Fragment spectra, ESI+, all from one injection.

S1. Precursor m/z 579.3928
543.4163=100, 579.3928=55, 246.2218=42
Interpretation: Unknown. Retention time: 397 s.

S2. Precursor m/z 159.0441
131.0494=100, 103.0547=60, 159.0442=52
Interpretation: Main product ions: 131.0494 C9H7O+, 103.0547 C8H7+. The ion is C10H7O2+. (p = 1.00). Retention time: 437 s.

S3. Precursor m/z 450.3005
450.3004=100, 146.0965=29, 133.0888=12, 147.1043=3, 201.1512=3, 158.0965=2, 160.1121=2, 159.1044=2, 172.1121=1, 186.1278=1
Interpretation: Fragments: 158.0965 C11H12N+, 146.0965 C10H12N+. Best ion formula, uncertain: C29H40NO3+. (p = 0.82). Retention time: 516 s.
Chance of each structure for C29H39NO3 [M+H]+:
- Onapristone, CN(C)c1ccc(C2CC3(C)C(CCC3(O)CCCO)C3CCC4=CC(=O)CCC4=C23)cc1 (0.13)
- not listed (0.87)

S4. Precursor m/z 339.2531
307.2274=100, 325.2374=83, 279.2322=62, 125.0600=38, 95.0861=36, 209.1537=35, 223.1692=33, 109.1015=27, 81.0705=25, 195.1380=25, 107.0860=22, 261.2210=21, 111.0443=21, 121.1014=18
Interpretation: Fragment formulas: 325.2374 C19H33O4+, 307.2274 C19H31O3+. The ion is C20H35O4+. (p = 0.99). Retention time: 648 s.

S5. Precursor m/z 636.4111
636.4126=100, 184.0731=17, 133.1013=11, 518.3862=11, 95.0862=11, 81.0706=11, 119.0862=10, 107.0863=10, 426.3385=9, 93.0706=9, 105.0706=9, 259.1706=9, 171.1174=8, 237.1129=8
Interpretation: Main product ions: 518.3862 C31H52NO5+, 133.1013 C10H13+, 95.0862 C7H11+. Formula only (level 4): ion C35H58NO9+; adduct uncertain. Retention time: 645 s.

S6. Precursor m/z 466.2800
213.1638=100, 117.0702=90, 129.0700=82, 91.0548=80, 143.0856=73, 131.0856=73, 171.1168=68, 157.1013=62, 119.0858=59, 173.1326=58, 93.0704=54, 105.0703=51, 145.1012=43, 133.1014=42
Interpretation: Main product ions: 213.1638 C16H21+, 143.0856 C11H11+, 131.0856 C10H11+, 129.0700 C10H9+, 117.0702 C9H9+, 91.0548 C7H7+. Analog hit: Gelomulide O | CC(=O)OC1CC(OC(C)=O)C2(C)C(CCC34OC3C3=C(C)C(=O)OC3CC42)C1(C)C | [M+NH4]+ | delta +16.0313 | +CH4. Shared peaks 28, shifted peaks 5. That gives C25H36O7 ([M+NH4]+). The formula is firmer than the structure. Retention time: 649 s.

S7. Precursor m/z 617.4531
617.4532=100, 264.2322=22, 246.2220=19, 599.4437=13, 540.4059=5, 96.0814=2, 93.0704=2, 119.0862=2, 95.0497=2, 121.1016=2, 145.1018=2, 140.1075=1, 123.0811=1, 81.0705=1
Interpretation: Main product ions: 599.4437 C36H59N2O5+, 264.2322 C17H30NO+, 246.2220 C17H28N+. Ion C36H61N2O6+, likely [M+H]+ of C36H60N2O6; structure open. (p = 0.83). Retention time: 505 s.

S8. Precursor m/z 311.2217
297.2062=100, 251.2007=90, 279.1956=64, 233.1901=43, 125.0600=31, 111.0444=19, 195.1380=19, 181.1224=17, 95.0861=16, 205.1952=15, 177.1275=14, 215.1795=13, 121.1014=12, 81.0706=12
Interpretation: Peaks explained: 297.2062 C17H29O4+, 279.1956 C17H27O3+, 251.2007 C16H27O2+. The ion is C18H31O4+. (p = 0.99). Retention time: 626 s.

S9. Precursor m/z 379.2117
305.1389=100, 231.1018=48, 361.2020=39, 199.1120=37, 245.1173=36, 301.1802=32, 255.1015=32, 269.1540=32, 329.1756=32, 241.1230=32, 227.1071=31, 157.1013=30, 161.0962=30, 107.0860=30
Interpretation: Main product ions: 361.2020 C21H29O5+, 305.1389 C17H21O5+, 231.1018 C14H15O3+. The ion is C21H31O6+. (p = 0.97). Retention time: 556 s.

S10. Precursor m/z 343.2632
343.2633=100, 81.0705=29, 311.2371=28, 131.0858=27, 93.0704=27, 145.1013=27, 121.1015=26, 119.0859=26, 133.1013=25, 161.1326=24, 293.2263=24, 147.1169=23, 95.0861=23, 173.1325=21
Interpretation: Main product ions: 311.2371 C22H31O+, 131.0858 C10H11+, 81.0705 C6H9+. The ion is C23H35O2+. Likely class: Fatty Acyls. (p = 1.00). Retention time: 681 s.

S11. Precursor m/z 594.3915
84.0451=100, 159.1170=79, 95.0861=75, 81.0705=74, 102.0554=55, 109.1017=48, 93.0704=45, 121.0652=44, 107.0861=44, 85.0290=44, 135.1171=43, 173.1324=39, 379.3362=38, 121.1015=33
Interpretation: Fragments: 159.1170 C12H15+, 95.0861 C7H11+, 84.0451 C4H6NO+, 81.0705 C6H9+. Ion C33H57NO6P+; neutral C33H56NO6P, RDBE 7; structure open. Retention time: 680 s.

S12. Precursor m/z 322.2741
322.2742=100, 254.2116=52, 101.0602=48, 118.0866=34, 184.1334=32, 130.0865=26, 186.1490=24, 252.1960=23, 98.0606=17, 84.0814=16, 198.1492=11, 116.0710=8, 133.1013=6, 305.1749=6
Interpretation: Main product ions: 254.2116 C15H28NO2+, 186.1490 C10H20NO2+, 184.1334 C10H18NO2+, 130.0865 C6H12NO2+, 118.0866 C5H12NO2+, 101.0602 C5H9O2+. Ion C20H36NO2+, likely [M+H]+ of C20H35NO2; structure open. (p = 0.88). Retention time: 478 s.

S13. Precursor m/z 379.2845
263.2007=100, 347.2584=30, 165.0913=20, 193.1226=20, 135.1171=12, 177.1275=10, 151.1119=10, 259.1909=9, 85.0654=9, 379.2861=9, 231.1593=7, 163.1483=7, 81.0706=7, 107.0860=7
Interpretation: Fragment formulas: 347.2584 C22H35O3+, 263.2007 C17H27O2+. The ion is C23H39O4+. (p = 0.94). Retention time: 690 s.

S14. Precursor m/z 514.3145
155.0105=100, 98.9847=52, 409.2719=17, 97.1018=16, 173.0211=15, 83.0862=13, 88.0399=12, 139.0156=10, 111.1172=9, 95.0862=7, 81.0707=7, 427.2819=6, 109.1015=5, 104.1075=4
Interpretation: Peaks explained: 155.0105 C3H8O5P+, 98.9847 H4O4P+. Ion C23H49NO9P+, likely [M+H]+ of C23H48NO9P; structure open. (p = 0.98). Retention time: 608 s.

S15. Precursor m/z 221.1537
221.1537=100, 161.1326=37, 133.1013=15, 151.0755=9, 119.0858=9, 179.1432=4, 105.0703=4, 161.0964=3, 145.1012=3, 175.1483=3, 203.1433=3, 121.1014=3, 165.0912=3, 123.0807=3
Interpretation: Assigned ions: 161.1326 C12H17+, 151.0755 C9H11O2+, 133.1013 C10H13+, 119.0858 C9H11+. Level 3: related to the [M+H-H2O]+ ion of Walleminone, C=C1CC(O)C(O)C(C)C(=O)CC2C1CC2(C)C, with -CH2 (-14.0157 Da). 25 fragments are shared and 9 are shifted. Ion formula C14H21O2+. Treat the relationship as a lead only. Retention time: 576 s.

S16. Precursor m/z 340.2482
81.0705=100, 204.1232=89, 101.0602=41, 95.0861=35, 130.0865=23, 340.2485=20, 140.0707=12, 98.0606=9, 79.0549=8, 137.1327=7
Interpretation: Fragments: 204.1232 C9H18NO4+, 95.0861 C7H11+, 81.0705 C6H9+. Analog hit: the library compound | CC(C)=CCCC(C)=CCN1CCCC1C(=O)O | [M+H]+ | delta +88.0524 | +C4H8O2. (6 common, 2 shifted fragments) Ion C19H34NO4+, neutral C19H33NO4. Treat the relationship as a lead only. Retention time: 458 s.

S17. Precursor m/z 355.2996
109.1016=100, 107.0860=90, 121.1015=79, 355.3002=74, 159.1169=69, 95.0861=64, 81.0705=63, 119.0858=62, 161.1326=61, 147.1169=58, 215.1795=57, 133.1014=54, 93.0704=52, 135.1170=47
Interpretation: Peaks explained: 159.1169 C12H15+, 121.1015 C9H13+, 109.1016 C8H13+, 107.0860 C8H11+, 95.0861 C7H11+, 81.0705 C6H9+. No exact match. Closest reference: 24-oxocholesterol (LMST01010133), CC(C)C(=O)CCC(C)C1CCC2C3CC=C4CC(O)CCC4(C)C3CCC12C ([M+H-H2O]+ 383.3308), shifted by -28.0313 (-C2H4). (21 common, 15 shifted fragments) That gives C25H39O+. The formula is firmer than the structure. Retention time: 675 s.

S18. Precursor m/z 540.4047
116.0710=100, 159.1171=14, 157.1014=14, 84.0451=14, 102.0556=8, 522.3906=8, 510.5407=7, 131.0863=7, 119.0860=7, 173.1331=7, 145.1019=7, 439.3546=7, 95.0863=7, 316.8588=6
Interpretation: Peaks explained: 159.1171 C12H15+, 157.1014 C12H13+, 131.0863 C10H11+, 116.0710 C5H10NO2+, 102.0556 C4H8NO2+, 84.0451 C4H6NO+. Best ion formula, uncertain: C34H54NO4+. (p = 0.74). Retention time: 694 s.

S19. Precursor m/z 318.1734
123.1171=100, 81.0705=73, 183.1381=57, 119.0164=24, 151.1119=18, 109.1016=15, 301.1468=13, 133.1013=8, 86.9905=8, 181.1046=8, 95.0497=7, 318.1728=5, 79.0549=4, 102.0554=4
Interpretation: Main product ions: 183.1381 C11H19O2+, 123.1171 C9H15+, 81.0705 C6H9+. The ion is C15H28NO4S+. (p = 0.96). Retention time: 429 s.

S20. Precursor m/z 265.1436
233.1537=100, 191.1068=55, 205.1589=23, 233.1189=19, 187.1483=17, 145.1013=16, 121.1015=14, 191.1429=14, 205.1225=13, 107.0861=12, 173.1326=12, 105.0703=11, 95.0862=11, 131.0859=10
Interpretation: Peaks explained: 191.1429 C13H19O+, 191.1068 C12H15O2+, 187.1483 C14H19+, 121.1015 C9H13+. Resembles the [M+H]+ spectrum of 3a-hydroxy-3,5a,9-trimethyl-2H,3H,3aH,4H,5H,5aH,6H,7H,8H,9bH-naphtho[1,2-b]furan-2-one (CC1=C2C3OC(=O)C(C)C3(O)CCC2(C)CCC1, m/z 251.1642); the precursor differs by +O -H2. 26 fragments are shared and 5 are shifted. Formula C15H20O4, [M+H]+. Treat the relationship as a lead only. Retention time: 598 s.

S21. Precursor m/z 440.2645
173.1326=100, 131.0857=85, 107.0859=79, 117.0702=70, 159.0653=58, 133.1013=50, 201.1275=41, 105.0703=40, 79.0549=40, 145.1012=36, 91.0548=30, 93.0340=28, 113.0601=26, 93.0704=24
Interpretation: Ion C23H38NO7+, likely [M+NH4]+ of C23H34O7; structure open. (p = 0.99). Retention time: 637 s.

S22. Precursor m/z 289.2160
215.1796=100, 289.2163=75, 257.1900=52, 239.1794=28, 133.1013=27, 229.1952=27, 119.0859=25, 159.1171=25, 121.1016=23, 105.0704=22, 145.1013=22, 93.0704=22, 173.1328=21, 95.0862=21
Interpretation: Fragment formulas: 257.1900 C18H25O+, 239.1794 C18H23+, 215.1796 C16H23+. The ion is C19H29O2+. (p = 1.00). Retention time: 662 s.

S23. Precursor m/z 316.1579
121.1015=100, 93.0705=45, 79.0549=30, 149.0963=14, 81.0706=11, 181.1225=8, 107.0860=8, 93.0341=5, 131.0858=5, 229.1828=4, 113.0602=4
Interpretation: Peaks explained: 181.1225 C11H17O2+, 149.0963 C10H13O+, 121.1015 C9H13+, 93.0705 C7H9+, 81.0706 C6H9+, 79.0549 C6H7+. The ion is C15H26NO4S+. (p = 1.00). Retention time: 398 s.

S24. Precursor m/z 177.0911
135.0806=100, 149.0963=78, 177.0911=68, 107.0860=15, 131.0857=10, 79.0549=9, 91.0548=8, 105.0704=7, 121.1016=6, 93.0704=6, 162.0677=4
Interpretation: Assigned ions: 149.0963 C10H13O+, 135.0806 C9H11O+. The ion is C11H13O2+. (p = 1.00). Retention time: 451 s.

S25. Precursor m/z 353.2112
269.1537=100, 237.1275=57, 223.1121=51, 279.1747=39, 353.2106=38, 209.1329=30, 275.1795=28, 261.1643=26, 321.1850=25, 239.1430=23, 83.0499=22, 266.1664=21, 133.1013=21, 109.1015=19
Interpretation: Peaks explained: 279.1747 C20H23O+, 275.1795 C21H23+, 269.1537 C18H21O2+, 237.1275 C17H17O+, 223.1121 C16H15O+, 209.1329 C16H17+. The ion is C23H29O3+. (p = 0.99). Retention time: 628 s.

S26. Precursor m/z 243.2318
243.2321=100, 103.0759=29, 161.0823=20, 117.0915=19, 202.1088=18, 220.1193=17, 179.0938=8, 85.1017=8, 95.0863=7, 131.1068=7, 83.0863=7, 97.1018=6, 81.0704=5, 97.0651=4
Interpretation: Peaks explained: 131.1068 C7H15O2+, 117.0915 C6H13O2+, 103.0759 C5H11O2+, 95.0863 C7H11+, 85.1017 C6H13+, 83.0863 C6H11+. Ion C15H31O2+, likely [M+H]+ of C15H30O2; structure open. Likely class: Fatty Acyls. (p = 0.98). Retention time: 695 s.
Chance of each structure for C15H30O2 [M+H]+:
- Methyl tetradecanoate, CCCCCCCCCCCCCC(=O)OC (0.13)
- not listed (0.87)

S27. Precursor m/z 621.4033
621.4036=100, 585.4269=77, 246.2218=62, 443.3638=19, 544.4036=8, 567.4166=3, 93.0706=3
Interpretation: Unknown. Retention time: 523 s.

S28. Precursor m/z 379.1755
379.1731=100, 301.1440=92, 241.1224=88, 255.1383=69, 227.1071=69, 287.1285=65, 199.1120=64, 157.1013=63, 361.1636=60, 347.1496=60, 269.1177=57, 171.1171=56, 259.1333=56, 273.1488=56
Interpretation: No confident match or formula. Retention time: 479 s.

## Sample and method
Source given for the study: environmental samples
Instrument: Q Exactive
Preparation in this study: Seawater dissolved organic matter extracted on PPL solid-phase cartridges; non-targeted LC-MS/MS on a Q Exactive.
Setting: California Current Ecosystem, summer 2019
Extract: PPL solid-phase extraction
Material: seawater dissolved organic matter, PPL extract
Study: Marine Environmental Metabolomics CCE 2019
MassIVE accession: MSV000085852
